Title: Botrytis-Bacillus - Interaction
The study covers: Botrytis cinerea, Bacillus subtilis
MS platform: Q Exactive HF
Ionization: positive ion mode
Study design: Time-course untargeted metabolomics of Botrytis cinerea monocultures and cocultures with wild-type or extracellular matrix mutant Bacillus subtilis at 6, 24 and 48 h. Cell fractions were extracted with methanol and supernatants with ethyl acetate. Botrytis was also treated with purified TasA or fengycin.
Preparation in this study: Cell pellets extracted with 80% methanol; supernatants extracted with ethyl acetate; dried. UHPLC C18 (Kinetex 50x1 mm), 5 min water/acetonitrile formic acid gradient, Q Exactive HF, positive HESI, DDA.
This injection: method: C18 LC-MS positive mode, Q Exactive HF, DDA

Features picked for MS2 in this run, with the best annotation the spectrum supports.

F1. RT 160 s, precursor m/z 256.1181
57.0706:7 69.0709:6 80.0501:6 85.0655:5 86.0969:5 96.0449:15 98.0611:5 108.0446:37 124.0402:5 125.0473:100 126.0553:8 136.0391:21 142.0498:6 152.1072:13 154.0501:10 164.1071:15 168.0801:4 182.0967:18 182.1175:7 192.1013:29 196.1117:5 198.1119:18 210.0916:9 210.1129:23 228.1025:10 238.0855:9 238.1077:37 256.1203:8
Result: Likely formula C12H17NO5 ([M+H]+, ion C12H18NO5+). Confidence 0.92.
Assigned peaks: 57.0706 = C4H9+; 69.0709 = C5H9+; 80.0501 = C5H6N+; 85.0655 = C5H9O+; 86.0969 = C5H12N+; 96.0449 = C5H6NO+; 98.0611 = C5H8NO+; 108.0446 = C6H6NO+; 124.0402 = C6H6NO2+; 125.0473 = C6H7NO2+•; 126.0553 = C6H8NO2+; 136.0391 = C7H6NO2+; 142.0498 = C6H8NO3+; 152.1072 = C9H14NO+; 154.0501 = C7H8NO3+; 164.1071 = C10H14NO+; 182.1175 = C10H16NO2+; 210.1129 = C11H16NO3+; 238.1077 = C12H16NO4+; 256.1203 = precursor

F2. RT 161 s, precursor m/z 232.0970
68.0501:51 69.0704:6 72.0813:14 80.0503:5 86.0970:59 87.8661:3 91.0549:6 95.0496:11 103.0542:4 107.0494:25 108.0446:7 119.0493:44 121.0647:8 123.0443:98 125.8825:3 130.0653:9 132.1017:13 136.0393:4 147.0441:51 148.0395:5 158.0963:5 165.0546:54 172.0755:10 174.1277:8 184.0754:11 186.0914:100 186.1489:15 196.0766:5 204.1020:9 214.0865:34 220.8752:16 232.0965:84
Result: The ion is C13H14NO3+. Possibly formed in the source. Confidence 1.00.
Assigned peaks: 68.0501 = C4H6N+; 69.0704 = C5H9+; 80.0503 = C5H6N+; 91.0549 = C7H7+; 95.0496 = C6H7O+; 107.0494 = C7H7O+; 108.0446 = C6H6NO+; 119.0493 = C8H7O+; 121.0647 = C8H9O+; 123.0443 = C7H7O2+; 130.0653 = C9H8N+; 136.0393 = C7H6NO2+; 147.0441 = C9H7O2+; 148.0395 = C8H6NO2+; 158.0963 = C11H12N+; 165.0546 = C9H9O3+; 172.0755 = C11H10NO+; 184.0754 = C12H10NO+; 186.0914 = C12H12NO+; 196.0766 = C13H10NO+; 204.1020 = C12H14NO2+; 214.0865 = C13H12NO2+; 232.0965 = precursor

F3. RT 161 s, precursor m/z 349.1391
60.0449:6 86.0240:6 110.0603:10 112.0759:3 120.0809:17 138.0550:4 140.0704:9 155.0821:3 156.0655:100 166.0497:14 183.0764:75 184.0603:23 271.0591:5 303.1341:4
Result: Tentative composition C17H21N2O6+. Another ion of the same compound would help confirm this. Confidence 0.53.
Assigned peaks: 60.0449 = C2H6NO+; 86.0240 = C3H4NO2+; 110.0603 = C6H8NO+; 120.0809 = C8H10N+; 138.0550 = C7H8NO2+; 140.0704 = C7H10NO2+; 156.0655 = C7H10NO3+; 166.0497 = C8H8NO3+; 183.0764 = C8H11N2O3+; 184.0603 = C8H10NO4+

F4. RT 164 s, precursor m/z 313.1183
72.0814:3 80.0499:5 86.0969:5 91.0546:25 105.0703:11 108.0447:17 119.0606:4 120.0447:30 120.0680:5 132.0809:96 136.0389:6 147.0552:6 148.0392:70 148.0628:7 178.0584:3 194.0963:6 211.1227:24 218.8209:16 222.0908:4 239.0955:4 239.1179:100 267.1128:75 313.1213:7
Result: Likely formula C17H16N2O4 ([M+H]+, ion C17H17N2O4+). Confidence 0.87.
Assigned peaks: 80.0499 = C5H6N+; 91.0546 = C7H7+; 105.0703 = C8H9+; 108.0447 = C6H6NO+; 119.0606 = C7H7N2+; 120.0447 = C7H6NO+; 132.0809 = C9H10N+; 136.0389 = C7H6NO2+; 147.0552 = C8H7N2O+; 148.0392 = C8H6NO2+; 194.0963 = C14H12N+; 211.1227 = C14H15N2+; 239.1179 = C15H15N2O+; 267.1128 = C16H15N2O2+; 313.1213 = precursor

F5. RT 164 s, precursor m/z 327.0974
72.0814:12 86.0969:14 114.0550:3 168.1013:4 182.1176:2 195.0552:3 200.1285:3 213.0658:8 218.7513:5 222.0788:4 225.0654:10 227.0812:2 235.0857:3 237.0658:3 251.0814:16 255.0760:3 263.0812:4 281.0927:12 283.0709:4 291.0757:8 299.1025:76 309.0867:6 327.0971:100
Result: Likely formula C17H14N2O5 ([M+H]+, ion C17H15N2O5+). Confidence 0.85.
Assigned peaks: 114.0550 = C5H8NO2+; 195.0552 = C12H7N2O+; 213.0658 = C12H9N2O2+; 225.0654 = C13H9N2O2+; 237.0658 = C14H9N2O2+; 251.0814 = C15H11N2O2+; 255.0760 = C14H11N2O3+; 263.0812 = C16H11N2O2+; 281.0927 = C16H13N2O3+; 299.1025 = C16H15N2O4+; 309.0867 = C17H13N2O4+; 327.0971 = precursor
